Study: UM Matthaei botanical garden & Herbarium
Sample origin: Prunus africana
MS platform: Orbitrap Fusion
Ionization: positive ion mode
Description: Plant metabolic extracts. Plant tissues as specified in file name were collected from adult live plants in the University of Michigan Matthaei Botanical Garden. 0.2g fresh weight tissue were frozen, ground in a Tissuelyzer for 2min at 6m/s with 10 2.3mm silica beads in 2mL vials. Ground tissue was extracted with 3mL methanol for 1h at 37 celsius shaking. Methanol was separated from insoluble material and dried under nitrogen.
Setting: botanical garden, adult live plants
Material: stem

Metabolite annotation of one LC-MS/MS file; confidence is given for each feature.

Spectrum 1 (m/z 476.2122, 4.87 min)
69.0341 17.2 [C4H5O+]
85.0288 15.8 [C4H5O2+]
87.0444 34.0 [C4H7O2+]
97.0287 32.9 [C5H5O2+]
115.0390 97.1 [C5H7O3+]
133.0494 100.0 [C5H9O4+]
137.0596 6.0
145.0493 10.6 [C6H9O4+]
150.0759 11.0 [C5H12NO4+]
165.0908 39.6 [C10H13O2+]
Assignment: Level 3: related to the [M+NH4]+ ion of a known compound, CC(C)=CCc1cc(OC2OC(COC3OCC(O)(CO)C3O)C(O)C(O)C2O)ccc1O, with -CH2 (-14.0157 Da). Likely C21H30O11, observed as [M+NH4]+. The link is tentative.

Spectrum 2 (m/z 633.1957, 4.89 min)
139.0387 69.2 [C7H7O3+]
163.0386 100.0 [C9H7O3+]
181.0856 93.0 [C10H13O3+]
283.0598 21.2 [C16H11O5+]
301.0702 44.7 [C16H13O6+]
301.1064 29.8 [C17H17O5+]
329.1010 30.1 [C18H17O6+]
341.1017 20.5 [C19H17O6+]
343.1172 19.8 [C19H19O6+]
463.1376 21.5 [C26H23O8+]
Assignment: C34H33O12+; most likely C34H32O12 as [M+H]+. No structure assigned. Confidence 0.97.

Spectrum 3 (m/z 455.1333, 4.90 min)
83.0132 3.9
97.0287 16.9 [C5H5O2+]
105.0337 100.0 [C7H5O+]
123.0441 4.9 [C7H7O2+]
125.0233 10.7 [C6H5O3+]
137.0596 7.7 [C8H9O2+]
165.0544 5.5 [C9H9O3+]
193.0493 12.0 [C10H9O4+]
219.0650 3.9
455.1327 23.2 [C24H23O9+ precursor]
Assignment: Best ion formula, uncertain: C24H23O9+. Confidence 0.78.

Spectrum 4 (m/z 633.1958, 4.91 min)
123.0441 18.3 [C7H7O2+]
135.0441 16.5 [C8H7O2+]
139.0387 76.8 [C7H7O3+]
163.0387 100.0 [C9H7O3+]
181.0855 86.4 [C10H13O3+]
301.0702 52.2 [C16H13O6+]
301.1059 19.0
329.1009 23.1
341.1009 16.5
343.1171 24.5 [C19H19O6+]
Assignment: C34H33O12+; most likely C34H32O12 as [M+H]+. No structure assigned. Confidence 0.97.

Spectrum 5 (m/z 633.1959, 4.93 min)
123.0444 17.5 [C7H7O2+]
135.0437 18.9 [C8H7O2+]
139.0387 73.2 [C7H7O3+]
163.0387 100.0 [C9H7O3+]
181.0856 83.1 [C10H13O3+]
301.0703 44.7 [C16H13O6+]
301.1063 18.7 [C17H17O5+]
329.1017 16.1 [C18H17O6+]
343.1176 17.9 [C19H19O6+]
463.1383 14.7 [C26H23O8+]
Assignment: C34H33O12+; most likely C34H32O12 as [M+H]+. No structure assigned. Confidence 0.97.

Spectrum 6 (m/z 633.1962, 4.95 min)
139.0388 54.1 [C7H7O3+]
163.0387 78.3 [C9H7O3+]
181.0854 100.0 [C10H13O3+]
301.0703 42.7 [C16H13O6+]
301.1068 22.8 [C17H17O5+]
313.1079 12.7 [C18H17O5+]
329.1025 24.9 [C18H17O6+]
341.1010 16.5 [C19H17O6+]
343.1168 16.3 [C19H19O6+]
463.1379 20.2 [C26H23O8+]
Assignment: C34H33O12+; most likely C34H32O12 as [M+H]+. No structure assigned. Confidence 0.96.

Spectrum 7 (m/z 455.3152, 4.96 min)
107.0857 5.9 [C8H11+]
185.1322 6.2 [C14H17+]
201.1265 12.4
203.1430 11.5 [C14H19O+]
215.1429 7.5 [C15H19O+]
219.1371 35.8 [C14H19O2+]
233.1531 12.4 [C15H21O2+]
419.2936 12.6 [C29H39O2+ (loss of 2 H2O)]
437.3023 16.9
455.3145 100.0 [C29H43O4+ precursor]
Assignment: Composition C29H43O4+; not identified further. Confidence 1.00.

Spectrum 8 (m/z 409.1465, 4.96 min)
84.8670 2.2
99.9134 2.3
185.0417 37.3 [C6H10NaO5+]
189.1732 2.7
247.0935 100.0 [C12H16NaO4+]
287.0541 5.7
409.1451 72.4 [C18H26NaO9+ precursor]
Assignment: Composition C18H26NaO9+; not identified further. Confidence 0.99.

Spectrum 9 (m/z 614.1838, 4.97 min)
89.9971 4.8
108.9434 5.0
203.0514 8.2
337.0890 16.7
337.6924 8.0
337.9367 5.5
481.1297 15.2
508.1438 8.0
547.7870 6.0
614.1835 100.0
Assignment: No annotation.

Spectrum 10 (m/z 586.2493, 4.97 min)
77.0285 3.9
149.8107 5.0
181.0492 100.0 [C9H9O4+]
199.0595 12.3 [C9H11O5+]
337.6599 11.1
343.1020 7.3 [C15H19O9+]
Assignment: C27H40NO13+; most likely C27H36O13 as [M+NH4]+. No structure assigned. Confidence 0.97.

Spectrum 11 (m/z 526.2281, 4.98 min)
85.0652 4.5 [C5H9O+]
97.0288 2.7
121.0284 100.0 [C7H5O2+]
127.0388 3.6
139.0387 25.4 [C7H7O3+]
191.1069 4.8 [C12H15O2+]
209.1168 8.4 [C12H17O3+]
227.1274 13.2 [C12H19O4+]
265.0701 19.7 [C13H13O6+]
283.0807 48.1 [C13H15O7+]
Assignment: C25H36NO11+; most likely C25H32O11 as [M+NH4]+. No structure assigned. Likely class: Fatty Acyls. Confidence 0.99.
Structure candidates for C25H32O11 [M+NH4]+, most likely first: O=C(O)CC1CCC(=O)C1CC=CCCOC1OC(COC(=O)c2ccc(O)cc2)C(O)C(O)C1O (in silico): 0.19 | other: 0.81

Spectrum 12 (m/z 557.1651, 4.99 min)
105.0336 100.0 [C7H5O+]
123.0438 53.2 [C7H7O2+]
127.0391 19.6 [C6H7O3+]
139.0388 51.9 [C7H7O3+]
165.0545 13.7 [C9H9O3+]
181.0491 17.4 [C9H9O4+]
205.0489 15.4 [C11H9O4+]
247.0586 23.5
249.0748 31.9
273.0752 21.4 [C15H13O5+]
Assignment: C28H29O12+; most likely C28H28O12 as [M+H]+. No structure assigned. Likely class: Flavonoids. Confidence 0.94.

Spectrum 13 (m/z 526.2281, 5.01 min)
85.0288 2.6
121.0284 100.0 [C7H5O2+]
127.0390 3.6
139.0387 27.6 [C7H7O3+]
145.0497 2.5
191.1064 3.3
209.1169 7.7 [C12H17O3+]
227.1273 10.6 [C12H19O4+]
265.0703 22.6 [C13H13O6+]
283.0806 53.9 [C13H15O7+]
Assignment: C25H36NO11+; most likely C25H32O11 as [M+NH4]+. No structure assigned. Likely class: Fatty Acyls. Confidence 0.99.
Structure candidates for C25H32O11 [M+NH4]+, most likely first: O=C(O)CC1CCC(=O)C1CC=CCCOC1OC(COC(=O)c2ccc(O)cc2)C(O)C(O)C1O (in silico): 0.19 | other: 0.81

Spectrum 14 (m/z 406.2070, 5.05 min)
99.0444 9.3 [C5H7O2+]
105.0700 8.2 [C8H9+]
107.0856 8.4 [C8H11+]
121.1012 7.8 [C9H13+]
145.1012 8.2 [C11H13+]
163.1115 57.7 [C11H15O+]
181.1221 29.4 [C11H17O2+]
191.1064 100.0 [C12H15O2+]
209.1169 34.0 [C12H17O3+]
227.1273 61.4 [C12H19O4+]
Assignment: C18H32NO9+; most likely C18H28O9 as [M+NH4]+. No structure assigned. Confidence 0.99.
Structure candidates for C18H28O9 [M+NH4]+, most likely first: 12:4+3O fatty acyl hexoside, O=C(O)CC1CCC(=O)C1CC=CCCOC1OC(CO)C(O)C(O)C1O: 0.06 | CC=CC(CC1C(=O)CCC1CC(=O)O)OC1OC(CO)C(O)C(O)C1O: 0.05 | other: 0.89

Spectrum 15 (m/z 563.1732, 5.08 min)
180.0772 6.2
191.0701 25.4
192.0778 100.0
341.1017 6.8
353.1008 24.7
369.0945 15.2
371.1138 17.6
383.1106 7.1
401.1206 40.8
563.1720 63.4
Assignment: Unknown.

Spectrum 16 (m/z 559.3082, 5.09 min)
59.0181 3.1
103.0720 3.7
123.0436 4.8 [C7H7O2+]
137.0592 26.9 [C8H9O2+]
138.0629 10.7
142.1734 3.5
292.9489 4.2
370.9662 4.3
397.2552 100.0 [C20H38NaO6+]
559.3076 80.4 [C26H48NaO11+ precursor]
Assignment: C26H48NaO11+; most likely C26H48O11 as [M+Na]+. No structure assigned. Confidence 0.96.
Structure candidates for C26H48O11 [M+Na]+, most likely first: glas#24, CC(CCCCCCCCCCCC(=O)OC1OC(CO)C(O)C(O)C1O)OC1OC(C)C(O)CC1O: 0.13 | COC1CC(CC(CO)C(CO)CC2CCC(OC3OC(CO)C(O)C(O)C3O)C(OC)C2)CCC1O: 0.06 | other: 0.81

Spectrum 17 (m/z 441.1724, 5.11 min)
193.1197 1.3 [C10H18NaO2+]
245.0624 0.7
279.1580 0.7
289.0531 1.8 [C9H14NaO9+]
355.1718 3.3 [C16H28NaO7+ (loss of C3H2O3)]
371.1938 0.6
397.1824 29.0 [C18H30NaO8+ (loss of CO2)]
441.1720 100.0 [C19H30NaO10+ precursor]
Assignment: C19H30NaO10+; most likely C19H30O10 as [M+Na]+. No structure assigned. Confidence 0.99.

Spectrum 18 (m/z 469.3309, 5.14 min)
173.1324 34.5 [C13H17+]
187.1479 57.4 [C14H19+]
191.1427 74.0 [C13H19O+]
201.1635 100.0 [C15H21+]
203.1789 41.0 [C15H23+]
221.1532 60.3 [C14H21O2+]
247.1686 29.6 [C16H23O2+]
405.3148 32.7 [C29H41O+ (loss of CH2O2 + H2O)]
423.3250 59.7 [C29H43O2+ (loss of CH2O2)]
469.3300 41.9 [C30H45O4+ precursor]
Assignment: Composition C30H45O4+; not identified further. Confidence 1.00.

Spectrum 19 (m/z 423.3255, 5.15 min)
145.1009 20.9 [C11H13+]
159.1165 27.7 [C12H15+]
173.1321 63.4 [C13H17+]
175.1478 31.0 [C13H19+]
187.1478 89.9 [C14H19+]
191.1427 83.7 [C13H19O+]
201.1634 100.0 [C15H21+]
203.1427 36.2 [C14H19O+]
221.1532 44.8 [C14H21O2+]
423.3250 84.5 [C29H43O2+ precursor]
Assignment: Composition C29H43O2+; not identified further. Confidence 1.00.

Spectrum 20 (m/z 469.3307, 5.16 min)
147.1167 24.3 [C11H15+]
173.1321 30.6 [C13H17+]
175.1480 31.1 [C13H19+]
187.1478 54.9 [C14H19+]
191.1427 66.8 [C13H19O+]
201.1634 100.0 [C15H21+]
221.1532 48.2
405.3147 37.3 [C29H41O+ (loss of CH2O2 + H2O)]
423.3246 43.8 [C29H43O2+ (loss of CH2O2)]
469.3303 35.1 [C30H45O4+ precursor]
Assignment: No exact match. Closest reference: Asiatic Acid, CC1CCC2(C(=O)O)CCC3(C)C(=CCC4C5(C)CC(O)C(O)C(C)(CO)C5CCC43C)C2C1C ([M+H-H2O]+ 471.3469), shifted by -2.0157 (-H2). That gives C30H45O4+. The formula is firmer than the structure.

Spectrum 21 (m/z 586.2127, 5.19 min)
85.0288 11.6 [C4H5O2+]
91.0546 100.0 [C7H7+]
97.0287 12.0 [C5H5O2+]
115.0391 1.6
127.0389 4.0 [C6H7O3+]
145.0493 9.1 [C6H9O4+]
163.0596 1.5
167.0338 1.9
171.0803 1.0
245.0802 6.0 [C14H13O4+]
Assignment: C26H36NO14+; most likely C26H32O14 as [M+NH4]+. No structure assigned. Confidence 0.99.

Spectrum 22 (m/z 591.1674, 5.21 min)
88.8814 1.1
92.9793 1.2
146.0594 1.1
176.0070 2.0
347.0944 14.6 [C12H20NaO10+]
420.7324 1.3
433.6531 1.4
483.1107 4.6 [C19H24NaO13+]
547.1784 10.1 [C25H32NaO12+ (loss of CO2)]
591.1672 100.0 [C26H32NaO14+ precursor]
Assignment: C26H32NaO14+; most likely C26H32O14 as [M+Na]+. No structure assigned. Confidence 0.97.

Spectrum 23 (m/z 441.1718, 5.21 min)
64.9834 3.9
105.0341 4.0
165.0909 34.3 [C10H13O2+]
205.1221 4.8 [C13H17O2+]
289.0538 8.6 [C9H14NaO9+]
355.1732 12.4 [C16H28NaO7+ (loss of C3H2O3)]
397.1823 100.0 [C18H30NaO8+ (loss of CO2)]
Assignment: C19H30NaO10+; most likely C19H30O10 as [M+Na]+. No structure assigned. Confidence 0.95.

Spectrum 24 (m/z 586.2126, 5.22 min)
85.0288 10.8 [C4H5O2+]
91.0546 100.0 [C7H7+]
97.0287 11.2 [C5H5O2+]
115.0383 1.1
127.0389 5.0 [C6H7O3+]
145.0493 8.2 [C6H9O4+]
163.0604 2.2
167.0337 1.5
217.0862 1.0
245.0801 6.0 [C14H13O4+]
Assignment: C26H36NO14+; most likely C26H32O14 as [M+NH4]+. No structure assigned. Confidence 0.99.

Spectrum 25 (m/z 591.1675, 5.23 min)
55.9700 4.3
173.0362 4.7
184.2134 4.6
347.0945 20.8 [C12H20NaO10+]
483.1121 8.9
547.1760 10.1
591.1668 100.0 [C26H32NaO14+ precursor]
Assignment: C26H32NaO14+; most likely C26H32O14 as [M+Na]+. No structure assigned. Confidence 0.95.

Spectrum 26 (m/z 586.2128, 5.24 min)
85.0288 20.0 [C4H5O2+]
91.0546 100.0 [C7H7+]
97.0286 13.3 [C5H5O2+]
127.0393 9.5 [C6H7O3+]
145.0493 17.6 [C6H9O4+]
163.0596 4.7 [C6H11O5+]
245.0805 5.3 [C14H13O4+]
329.7148 1.8
330.8534 1.7
545.6727 2.2
Assignment: C26H36NO14+; most likely C26H32O14 as [M+NH4]+. No structure assigned. Confidence 0.99.

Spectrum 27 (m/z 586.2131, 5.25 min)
85.0288 27.9 [C4H5O2+]
91.0546 100.0 [C7H7+]
97.0289 7.8 [C5H5O2+]
117.0548 18.7 [C5H9O3+]
145.0500 18.3 [C6H9O4+]
329.3200 7.4
341.8208 9.6
376.9915 8.1
461.7108 7.3
512.1083 8.5
Assignment: C26H36NO14+; most likely C26H32O14 as [M+NH4]+. No structure assigned. Confidence 0.94.

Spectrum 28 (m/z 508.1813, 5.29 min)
85.0292 4.5 [C4H5O2+]
97.0288 5.7 [C5H5O2+]
121.0652 3.6
127.0390 9.9 [C6H7O3+]
145.0489 3.6
191.0336 100.0 [C10H7O4+]
209.0446 3.7
275.1989 2.3
335.0743 13.7
353.0850 17.5
Assignment: C24H30NO11+; most likely C24H26O11 as [M+NH4]+. No structure assigned. Confidence 0.97.

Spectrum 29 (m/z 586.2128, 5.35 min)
71.0498 8.5 [C4H7O+]
85.0288 52.2 [C4H5O2+]
91.0546 100.0 [C7H7+]
97.0286 9.2 [C5H5O2+]
127.0388 15.7 [C6H7O3+]
129.0544 10.5 [C6H9O3+]
145.0493 30.6 [C6H9O4+]
147.0656 4.3 [C6H11O4+]
163.0598 7.3 [C6H11O5+]
245.0802 3.5
Assignment: C26H36NO14+; most likely C26H32O14 as [M+NH4]+. No structure assigned. Confidence 0.99.

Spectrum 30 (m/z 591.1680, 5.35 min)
331.0995 7.8 [C12H20NaO9+]
337.0520 3.2
347.0946 34.5 [C12H20NaO10+]
375.3840 1.9
383.0551 2.1
404.2628 1.7
483.1105 100.0 [C19H24NaO13+]
551.4052 2.0
573.1586 2.4
591.1673 31.5 [C26H32NaO14+ precursor]
Assignment: C26H32NaO14+; most likely C26H32O14 as [M+Na]+. No structure assigned. Confidence 0.99.

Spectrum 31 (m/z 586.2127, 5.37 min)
85.0287 39.1 [C4H5O2+]
91.0545 100.0 [C7H7+]
97.0285 6.0 [C5H5O2+]
117.0550 3.0
127.0388 22.0 [C6H7O3+]
145.0492 33.9 [C6H9O4+]
163.0595 5.1 [C6H11O5+]
245.0793 9.3
332.8736 3.4
Assignment: C26H36NO14+; most likely C26H32O14 as [M+NH4]+. No structure assigned. Confidence 1.00.

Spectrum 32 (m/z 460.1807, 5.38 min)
85.0288 43.9 [C4H5O2+]
97.0286 14.5 [C5H5O2+]
105.0184 24.3 [C3H5O4+]
109.0285 18.1 [C6H5O2+]
127.0389 49.9 [C6H7O3+]
145.0493 26.6 [C6H9O4+]
159.0286 16.6 [C6H7O5+]
163.0751 15.0 [C10H11O2+]
195.1012 100.0 [C11H15O3+]
231.0494 10.9 [C9H11O7+]
Assignment: C20H30NO11+; most likely C20H26O11 as [M+NH4]+. No structure assigned. Confidence 0.99.
Structure candidates for C20H26O11 [M+NH4]+, most likely first: C=CCc1cc(OC)c(OC2OC(COC(=O)CC(=O)O)C(O)C(O)C2O)c(OC)c1 (in silico): 0.11 | other: 0.89

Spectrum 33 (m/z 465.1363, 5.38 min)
167.0312 0.9
216.0755 8.1 [C11H13NaO3+•]
217.0832 21.2 [C11H14NaO3+]
227.0519 4.5 [C8H12NaO6+]
271.0425 5.9 [C9H12NaO8+]
361.1253 1.1
379.1359 10.0 [C17H24NaO8+ (loss of C3H2O3)]
403.1358 2.1
421.1460 59.8 [C19H26NaO9+ (loss of CO2)]
465.1360 100.0 [C20H26NaO11+ precursor]
Assignment: C20H26NaO11+; most likely C20H26O11 as [M+Na]+. No structure assigned. Confidence 0.97.
Structure candidates for C20H26O11 [M+Na]+, most likely first: CC=Cc1cc(OC)c(OC2OC(COC(=O)CC(=O)O)C(O)C(O)C2O)c(OC)c1 (in silico): 0.18 | other: 0.82

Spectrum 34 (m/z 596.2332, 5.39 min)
85.0652 21.2 [C5H9O+]
127.0388 9.4 [C6H7O3+]
149.0959 6.1 [C10H13O+]
167.1066 8.9 [C10H15O2+]
191.0335 100.0 [C10H7O4+]
191.1062 23.2 [C12H15O2+]
209.1168 38.2 [C12H17O3+]
227.1272 62.4 [C12H19O4+]
335.0756 15.8 [C16H15O8+]
353.0861 18.9 [C16H17O9+]
Assignment: C28H38NO13+; most likely C28H34O13 as [M+NH4]+. No structure assigned. Likely class: Fatty Acyls. Confidence 0.99.

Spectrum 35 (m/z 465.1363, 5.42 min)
61.8850 0.8
216.0749 7.6 [C11H13NaO3+•]
217.0831 19.4 [C11H14NaO3+]
227.0526 4.6 [C8H12NaO6+]
271.0426 6.3 [C9H12NaO8+]
379.1353 9.6 [C17H24NaO8+ (loss of C3H2O3)]
403.1342 1.1
421.0876 1.7
421.1460 59.1 [C19H26NaO9+ (loss of CO2)]
465.1361 100.0 [C20H26NaO11+ precursor]
Assignment: C20H26NaO11+; most likely C20H26O11 as [M+Na]+. No structure assigned. Confidence 0.97.
Structure candidates for C20H26O11 [M+Na]+, most likely first: CC=Cc1cc(OC)c(OC2OC(COC(=O)CC(=O)O)C(O)C(O)C2O)c(OC)c1 (in silico): 0.18 | other: 0.82

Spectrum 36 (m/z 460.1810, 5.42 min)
85.0288 40.3 [C4H5O2+]
97.0287 13.0 [C5H5O2+]
105.0184 25.0 [C3H5O4+]
109.0285 18.2 [C6H5O2+]
127.0390 54.8 [C6H7O3+]
145.0493 25.5 [C6H9O4+]
159.0286 15.2 [C6H7O5+]
163.0749 17.9 [C10H11O2+]
195.1013 100.0 [C11H15O3+]
442.0818 88.7
Assignment: C20H30NO11+; most likely C20H26O11 as [M+NH4]+. No structure assigned. Confidence 0.96.
Structure candidates for C20H26O11 [M+NH4]+, most likely first: C=CCc1cc(OC)c(OC2OC(COC(=O)CC(=O)O)C(O)C(O)C2O)c(OC)c1 (in silico): 0.11 | other: 0.89

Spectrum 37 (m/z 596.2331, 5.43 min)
85.0651 21.0 [C5H9O+]
97.0288 6.0 [C5H5O2+]
127.0389 6.7 [C6H7O3+]
167.1064 7.4 [C10H15O2+]
191.0335 100.0 [C10H7O4+]
191.1062 20.2 [C12H15O2+]
209.1169 39.6 [C12H17O3+]
227.1274 58.8 [C12H19O4+]
335.0747 14.6
353.0865 17.7 [C16H17O9+]
Assignment: C28H38NO13+; most likely C28H34O13 as [M+NH4]+. No structure assigned. Confidence 0.99.

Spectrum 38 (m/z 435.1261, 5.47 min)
167.0311 0.7
185.0409 1.0
186.0644 1.2
187.0724 2.1
227.0520 5.6 [C8H12NaO6+]
271.0419 6.4 [C9H12NaO8+]
349.1250 11.2 [C16H22NaO7+ (loss of C3H2O3)]
373.1262 2.1
391.1352 65.9 [C18H24NaO8+ (loss of CO2)]
435.1253 100.0 [C19H24NaO10+ precursor]
Assignment: C19H24NaO10+; most likely C19H24O10 as [M+Na]+. No structure assigned. Confidence 0.98.
Structure candidates for C19H24O10 [M+Na]+, most likely first: C=CCc1ccc(OC2OC(COC(=O)CC(=O)O)C(O)C(O)C2O)c(OC)c1: 0.45 | other: 0.55
